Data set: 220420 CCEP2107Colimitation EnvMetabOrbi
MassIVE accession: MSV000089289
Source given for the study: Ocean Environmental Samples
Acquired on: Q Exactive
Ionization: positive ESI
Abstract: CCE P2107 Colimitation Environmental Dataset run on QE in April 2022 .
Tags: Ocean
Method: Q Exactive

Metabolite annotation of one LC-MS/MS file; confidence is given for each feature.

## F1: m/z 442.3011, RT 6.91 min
Very strong, above 50% of base peak | 143.1068 [C8H15O2+]
Strong, 15-50% | 83.0857 [C6H11+]	89.0598 [C4H9O2+]	99.0442 [C5H7O2+]	111.0806 [C7H11O+]	117.0911 [C6H13O2+]	133.0861 [C6H13O3+]	155.1068 [C9H15O2+]	169.1225 [C10H17O2+]	175.1330 [C9H19O3+]
Likely formula C20H40O9 ([M+NH4]+, ion C20H44NO9+).

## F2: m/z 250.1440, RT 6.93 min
Very strong, above 50% of base peak | 250.1440 [C14H20NO3+ precursor]
Strong, 15-50% | 97.0649 [C6H9O+ (loss of C8H11NO2)]	190.1228 [C12H16NO+ (loss of C2H4O2)]
Medium, 4-15% | 134.0965 [C9H12N+ (loss of C5H8O3)]	162.0915 [C10H12NO+ (loss of C4H8O2)]	162.1278 [C11H16N+ (loss of C3H4O3)]	182.0497	191.1305 [C12H17NO+•]
Weak, below 4% | 148.1122 [C10H14N+ (loss of C4H6O3)]	172.1121 [C12H14N+ (loss of C2H6O3)]
Composition C14H20NO3+; not identified further.

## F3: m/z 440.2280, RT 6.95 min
Very strong, above 50% of base peak | 387.1805 [C22H27O6+ (loss of 2 H2O + NH3)]	405.1913 [C22H29O7+ (loss of H2O + NH3)]
Strong, 15-50% | 327.1597 [C20H23O4+ (loss of C2H11NO4)]	345.1328 [C19H21O6+ (loss of C3H13NO2)]	345.1702 [C20H25O5+ (loss of C2H9NO3)]	359.1860 [C21H27O5+ (loss of CH7NO3)]	373.1653 [C21H25O6+ (loss of CH9NO2)]	391.1762 [C21H27O7+ (loss of CH7NO)]	405.1516	423.2029 [C22H31O8+ (loss of NH3)]
Likely formula C22H30O8 ([M+NH4]+, ion C22H34NO8+).

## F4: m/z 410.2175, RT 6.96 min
Very strong, above 50% of base peak | 375.1806 [C21H27O6+ (loss of H2O + NH3)]	393.1917 [C21H29O7+ (loss of NH3)]
Strong, 15-50% | 297.1487 [C19H21O3+ (loss of C2H11NO4)]	315.1592 [C19H23O4+ (loss of C2H9NO3)]	329.1751 [C20H25O4+ (loss of CH7NO3)]	347.1859 [C20H27O5+ (loss of CH5NO2)]	357.1697 [C21H25O5+ (loss of 2 H2O + NH3)]	361.1654 [C20H25O6+ (loss of CH7NO)]	375.1423	393.1529
Likely formula C21H28O7 ([M+NH4]+, ion C21H32NO7+).

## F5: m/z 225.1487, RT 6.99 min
Very strong, above 50% of base peak | 109.1013 [C8H13+ (loss of C5H8O3)]
Strong, 15-50% | 147.1169 [C11H15+ (loss of C2H6O3)]	149.0963 [C10H13O+ (loss of C3H8O2)]	165.0912 [C10H13O2+ (loss of C3H8O)]	207.1382 [C13H19O2+ (loss of H2O)]	225.1484 [C13H21O3+ precursor]
Medium, 4-15% | 107.0856 [C8H11+ (loss of C5H10O3)]	121.1013 [C9H13+ (loss of C4H8O3)]	165.1275 [C11H17O+ (loss of C2H4O2)]	189.1275 [C13H17O+ (loss of 2 H2O)]
Likely formula C13H20O3 ([M+H]+, ion C13H21O3+).

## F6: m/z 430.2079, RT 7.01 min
Very strong, above 50% of base peak | 275.1278	303.1228 [C17H19O5+ (loss of C3H13NO4)]	317.1384 [C18H21O5+ (loss of C2H11NO4)]	321.1333 [C17H21O6+ (loss of C3H11NO3)]	335.1491 [C18H23O6+ (loss of C2H9NO3)]	353.1602 [C18H25O7+ (loss of C2H7NO2)]	363.1438 [C19H23O7+ (loss of CH9NO2)]	367.1752 [C19H27O7+ (loss of CH5NO2)]	381.1538 [C19H25O8+ (loss of CH7NO)]	395.1680
Likely formula C20H28O9 ([M+NH4]+, ion C20H32NO9+).

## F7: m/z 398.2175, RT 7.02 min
Very strong, above 50% of base peak | 99.0442 [C5H7O2+]	303.1231 [C17H19O5+ (loss of C3H13NO2)]	303.1594 [C18H23O4+ (loss of C2H9NO3)]	317.1751 [C19H25O4+ (loss of CH7NO3)]	345.1700 [C20H25O5+ (loss of 2 H2O + NH3)]	349.1281	363.1430	363.1808 [C20H27O6+ (loss of H2O + NH3)]	381.1538	381.1920 [C20H29O7+ (loss of NH3)]
Likely formula C20H28O7 ([M+NH4]+, ion C20H32NO7+).

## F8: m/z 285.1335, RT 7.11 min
Very strong, above 50% of base peak | 179.0704 [C10H11O3+ (loss of C4H10O3)]	225.1122 [C12H17O4+ (loss of C2H4O2)]	253.1072 [C13H17O5+ (loss of CH4O)]
Strong, 15-50% | 151.0756 [C9H11O2+ (loss of C5H10O4)]	165.0912 [C10H13O2+ (loss of C4H8O4)]	175.0755 [C11H11O2+ (loss of C3H10O4)]	193.0860 [C11H13O3+ (loss of C3H8O3)]	207.1016 [C12H15O3+ (loss of C2H6O3)]	221.0810 [C12H13O4+ (loss of C2H8O2)]	239.0913 [C12H15O5+ (loss of C2H6O)]
Likely formula C14H20O6 ([M+H]+, ion C14H21O6+).

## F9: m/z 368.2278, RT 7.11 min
Very strong, above 50% of base peak | 129.0911 [C7H13O2+]
Strong, 15-50% | 117.0547 [C5H9O3+]	141.0911 [C8H13O2+]
Medium, 4-15% | 97.0649 [C6H9O+]	101.0598 [C5H9O2+]	223.1172 [C9H19O6+ (loss of C7H15NO2)]	287.1640	305.1745	333.1693	351.1802
Likely formula C16H30O8 ([M+NH4]+, ion C16H34NO8+).

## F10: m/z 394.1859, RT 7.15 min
Very strong, above 50% of base peak | 359.1490 [C20H23O6+ (loss of H2O + NH3)]	377.1590 [C20H25O7+ (loss of NH3)]
Strong, 15-50% | 81.0701 [C6H9+]	111.0442 [C6H7O2+]	137.0599 [C8H9O2+]	217.1063 [C10H17O5+ (loss of C10H11NO2)]	331.1539 [C19H23O5+ (loss of CH5NO2)]	341.1756	359.1863	377.1977
Likely formula C20H24O7 ([M+NH4]+, ion C20H28NO7+).

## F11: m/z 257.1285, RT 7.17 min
Very strong, above 50% of base peak | 229.1336 [C14H17N2O+ (loss of CO)]	242.1051 [C14H14N2O2+•]	257.1288 [C15H17N2O2+ precursor]
Strong, 15-50% | 212.1072 [C14H14NO+ (loss of CH3NO)]	228.0890 [C13H12N2O2+•]	229.0973 [C13H13N2O2+ (loss of C2H4)]
Medium, 4-15% | 184.1122 [C13H14N+ (loss of C2H3NO2)]	200.0941 [C12H12N2O+•]	201.1388 [C13H17N2+ (loss of C2O2)]	241.0973 [C14H13N2O2+ (loss of CH4)]
Composition C15H17N2O2+; not identified further.

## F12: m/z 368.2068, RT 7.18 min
Very strong, above 50% of base peak | 101.0598 [C5H9O2+]	333.1696 [C19H25O5+ (loss of H2O + NH3)]	351.1805 [C19H27O6+ (loss of NH3)]
Strong, 15-50% | 273.1485 [C17H21O3+ (loss of C2H9NO3)]	287.1642 [C18H23O3+ (loss of CH7NO3)]	301.1435 [C18H21O4+ (loss of CH9NO2)]	305.1747 [C18H25O4+ (loss of CH5NO2)]	315.1589 [C19H23O4+ (loss of 2 H2O + NH3)]	319.1543 [C18H23O5+ (loss of CH7NO)]	351.1429
Likely formula C19H26O6 ([M+NH4]+, ion C19H30NO6+).

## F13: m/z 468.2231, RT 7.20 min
Very strong, above 50% of base peak | 355.1541 [C21H23O5+ (loss of C2H11NO4)]	373.1647 [C21H25O6+ (loss of C2H9NO3)]	383.1487 [C22H23O6+ (loss of CH11NO3)]	401.1567	419.1711 [C22H27O8+ (loss of CH7NO)]	433.1818	451.1982
Strong, 15-50% | 313.1433	387.1812 [C22H27O6+ (loss of CH7NO3)]	415.1649
Likely formula C23H30O9 ([M+NH4]+, ion C23H34NO9+).

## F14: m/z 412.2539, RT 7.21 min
Very strong, above 50% of base peak | 129.0911 [C7H13O2+]
Strong, 15-50% | 117.0547 [C5H9O3+]	141.0911 [C8H13O2+]	183.1381 [C11H19O2+]
Medium, 4-15% | 89.0599 [C4H9O2+]	97.0649 [C6H9O+]	133.0860 [C6H13O3+]	363.1443	377.1592	377.1977
Likely formula C18H34O9 ([M+NH4]+, ion C18H38NO9+).

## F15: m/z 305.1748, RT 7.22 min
Very strong, above 50% of base peak | 109.0649 [C7H9O+ (loss of C11H16O3)]	151.0755 [C9H11O2+ (loss of C9H14O2)]	287.1644 [C18H23O3+ (loss of H2O)]	305.1750 [C18H25O4+ precursor]
Strong, 15-50% | 107.0857 [C8H11+ (loss of C10H14O4)]	245.1540 [C16H21O2+ (loss of C2H4O2)]	259.1693 [C17H23O2+ (loss of CH2O2)]	263.1644 [C16H23O3+ (loss of C2H2O)]	286.7005
Medium, 4-15% | 153.0911 [C9H13O2+ (loss of C9H12O2)]
Composition C18H25O4+; not identified further.

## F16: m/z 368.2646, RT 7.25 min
Very strong, above 50% of base peak | 125.0963 [C8H13O+]	157.1225 [C9H17O2+]
Strong, 15-50% | 97.1013 [C7H13+]	195.1229 [C8H19O5+ (loss of C9H19NO2)]
Medium, 4-15% | 83.0858 [C6H11+]	89.0599 [C4H9O2+]	133.0861 [C6H13O3+]	305.1752	333.1704	351.1811
Likely formula C17H34O7 ([M+NH4]+, ion C17H38NO7+).

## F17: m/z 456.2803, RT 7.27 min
Very strong, above 50% of base peak | 129.0911 [C7H13O2+]
Strong, 15-50% | 89.0598 [C4H9O2+]	117.0547 [C5H9O3+]	141.0911 [C8H13O2+]	183.1382 [C11H19O2+]
Medium, 4-15% | 97.0649 [C6H9O+]	99.0442 [C5H7O2+]	133.0861 [C6H13O3+]	311.1689	421.1850
Likely formula C20H38O10 ([M+NH4]+, ion C20H42NO10+). Likely class: Carboxylic acids and derivatives.

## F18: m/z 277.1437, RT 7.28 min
Very strong, above 50% of base peak | 139.0391 [C7H7O3+ (loss of C9H14O)]	277.1438 [C16H21O4+ precursor]
Strong, 15-50% | 175.0755 [C11H11O2+ (loss of C5H10O2)]	189.1276 [C13H17O+ (loss of C3H4O3)]	231.1383 [C15H19O2+ (loss of CH2O2)]
Medium, 4-15% | 95.0493 [C6H7O+ (loss of C10H14O3)]	151.1119 [C10H15O+ (loss of C6H6O3)]	193.0611	217.1219 [C14H17O2+ (loss of C2H4O2)]	259.1333 [C16H19O3+ (loss of H2O)]
Composition C16H21O4+; not identified further.

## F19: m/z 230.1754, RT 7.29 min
Very strong, above 50% of base peak | 198.1489 [C11H20NO2+ (loss of CH4O)]
Strong, 15-50% | 135.1168 [C10H15+ (loss of C2H9NO3)]	152.1435 [C10H18N+ (loss of C2H6O3)]	153.1275 [C10H17O+ (loss of C2H7NO2)]
Medium, 4-15% | 93.0700 [C7H9+ (loss of C5H15NO3)]	97.0649 [C6H9O+ (loss of C6H15NO2)]	107.0856 [C8H11+ (loss of C4H13NO3)]	163.1118 [C11H15O+ (loss of CH9NO2)]	170.1541 [C10H20NO+ (loss of C2H4O2)]	180.1384 [C11H18NO+ (loss of CH6O2)]
Likely formula C12H23NO3 ([M+H]+, ion C12H24NO3+).

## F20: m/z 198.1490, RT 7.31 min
Very strong, above 50% of base peak | 135.1169 [C10H15+ (loss of CH5NO2)]	152.1436 [C10H18N+ (loss of CH2O2)]	198.1491 [C11H20NO2+ precursor]
Strong, 15-50% | 81.0701 [C6H9+ (loss of C5H11NO2)]	93.0700 [C7H9+ (loss of C4H11NO2)]	97.0649 [C6H9O+ (loss of C5H11NO)]	107.0856 [C8H11+ (loss of C3H9NO2)]	153.1275 [C10H17O+ (loss of CH3NO)]	170.1541 [C10H20NO+ (loss of CO)]	180.1382 [C11H18NO+ (loss of H2O)]
Composition C11H20NO2+; not identified further.

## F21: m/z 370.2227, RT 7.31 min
Very strong, above 50% of base peak | 335.1854 [C19H27O5+ (loss of H2O + NH3)]
Medium, 4-15% | 187.1119 [C13H15O+ (loss of C6H17NO5)]	205.1225 [C13H17O2+ (loss of C6H15NO4)]	215.1072	233.1176	251.1280 [C14H19O4+ (loss of C5H13NO2)]	321.1331	335.1491	353.1586	353.1962 [C19H29O6+ (loss of NH3)]
Likely formula C19H28O6 ([M+NH4]+, ion C19H32NO6+).

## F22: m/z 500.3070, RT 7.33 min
Very strong, above 50% of base peak | 129.0911 [C7H13O2+]
Strong, 15-50% | 117.0547 [C5H9O3+]	141.0911 [C8H13O2+]
Medium, 4-15% | 89.0598 [C4H9O2+]	97.0649 [C6H9O+]	133.0861 [C6H13O3+]	161.0813 [C7H13O4+]
Weak, below 4% | 183.1380	355.1970	500.3082 [C22H46NO11+ precursor]
Likely formula C22H42O11 ([M+NH4]+, ion C22H46NO11+). Likely class: Carboxylic acids and derivatives.

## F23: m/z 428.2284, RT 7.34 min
Very strong, above 50% of base peak | 117.0547 [C5H9O3+]	301.1440 [C18H21O4+ (loss of C3H13NO4)]	315.1593 [C19H23O4+ (loss of C2H11NO4)]	333.1699 [C19H25O5+ (loss of C2H9NO3)]	361.1652 [C20H25O6+ (loss of CH9NO2)]	375.1804 [C21H27O6+ (loss of 2 H2O + NH3)]	379.1382	379.1767 [C20H27O7+ (loss of CH7NO)]	393.1909 [C21H29O7+ (loss of H2O + NH3)]
Strong, 15-50% | 333.1331 [C18H21O6+ (loss of C3H13NO2)]
Likely formula C21H30O8 ([M+NH4]+, ion C21H34NO8+).

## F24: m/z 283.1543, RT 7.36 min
Very strong, above 50% of base peak | 179.1068 [C11H15O2+ (loss of C4H8O3)]	223.1331 [C13H19O3+ (loss of C2H4O2)]
Strong, 15-50% | 151.1119 [C10H15O+ (loss of C5H8O4)]
Medium, 4-15% | 179.0712 [C10H11O3+ (loss of C5H12O2)]	191.0704	205.1225 [C13H17O2+ (loss of C2H6O3)]	209.0810 [C11H13O4+ (loss of C4H10O)]	223.0967 [C12H15O4+ (loss of C3H8O)]	265.1432 [C15H21O4+ (loss of H2O)]	283.1539 [C15H23O5+ precursor]
Likely formula C15H22O5 ([M+H]+, ion C15H23O5+).

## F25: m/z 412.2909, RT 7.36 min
Very strong, above 50% of base peak | 125.0962 [C8H13O+]	157.1225 [C9H17O2+]
Strong, 15-50% | 89.0598 [C4H9O2+]	97.1013 [C7H13+]	133.0860 [C6H13O3+]	239.1490 [C10H23O6+ (loss of C9H19NO2)]
Medium, 4-15% | 83.0857 [C6H11+]	169.1224 [C10H17O2+]	363.1436	377.1585
Likely formula C19H38O8 ([M+NH4]+, ion C19H42NO8+). Likely class: Fatty Acyls.

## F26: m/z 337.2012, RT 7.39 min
Very strong, above 50% of base peak | 235.1330 [C14H19O3+ (loss of C5H10O2)]	337.2013 [C19H29O5+ precursor]
Strong, 15-50% | 97.0285 [C5H5O2+]	107.0855 [C8H11+]	151.0755 [C9H11O2+ (loss of C10H18O3)]	207.1383 [C13H19O2+ (loss of C6H10O3)]	217.1225 [C14H17O2+ (loss of C5H12O3)]	231.1381 [C15H19O2+ (loss of C4H10O3)]	259.1330 [C16H19O3+ (loss of C3H10O2)]	319.1541
Likely formula C19H28O5 ([M+H]+, ion C19H29O5+).

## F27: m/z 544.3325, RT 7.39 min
Very strong, above 50% of base peak | 129.0911 [C7H13O2+]
Strong, 15-50% | 117.0547 [C5H9O3+]	141.0911 [C8H13O2+]
Medium, 4-15% | 89.0598 [C4H9O2+]	97.0649 [C6H9O+]	133.0860 [C6H13O3+]	161.0812 [C7H13O4+]
Weak, below 4% | 87.0806	99.0441	544.3361 [C24H50NO12+ precursor]
Likely formula C24H46O12 ([M+NH4]+, ion C24H50NO12+).

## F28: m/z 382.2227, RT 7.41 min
Very strong, above 50% of base peak | 117.0547 [C5H9O3+]	169.1224 [C10H17O2+]
Strong, 15-50% | 301.1800 [C19H25O3+ (loss of CH7NO3)]	319.1541 [C18H23O5+ (loss of C2H9NO)]	319.1909 [C19H27O4+ (loss of CH5NO2)]	329.1749 [C20H25O4+ (loss of 2 H2O + NH3)]	347.1483	347.1858 [C20H27O5+ (loss of H2O + NH3)]	365.1591	365.1969 [C20H29O6+ (loss of NH3)]
Likely formula C20H28O6 ([M+NH4]+, ion C20H32NO6+).

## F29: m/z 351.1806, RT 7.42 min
Very strong, above 50% of base peak | 121.0650 [C8H9O+]	213.1276 [C15H17O+ (loss of C4H10O5)]	255.1376 [C17H19O2+ (loss of C2H8O4)]	273.1486 [C17H21O3+ (loss of C2H6O3)]	287.1644 [C18H23O3+ (loss of CH2O2 + H2O)]	301.1438 [C18H21O4+ (loss of CH6O2)]	315.1593 [C19H23O4+ (loss of 2 H2O)]	333.1697 [C19H25O5+ (loss of H2O)]	334.1721	351.1801 [C19H27O6+ precursor]
Composition C19H27O6+; not identified further.

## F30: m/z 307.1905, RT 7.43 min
Very strong, above 50% of base peak | 97.1013 [C7H13+]	125.0962 [C8H13O+ (loss of C10H14O3)]	149.0963 [C10H13O+ (loss of C8H14O3)]	151.1119 [C10H15O+ (loss of C8H12O3)]	157.1225 [C9H17O2+ (loss of C9H10O2)]
Strong, 15-50% | 111.0805 [C7H11O+ (loss of C11H16O3)]	289.1800 [C18H25O3+ (loss of H2O)]
Medium, 4-15% | 135.0806 [C9H11O+ (loss of C9H16O3)]	177.0911 [C11H13O2+ (loss of C7H14O2)]	307.1900 [C18H27O4+ precursor]
Composition C18H27O4+; not identified further.
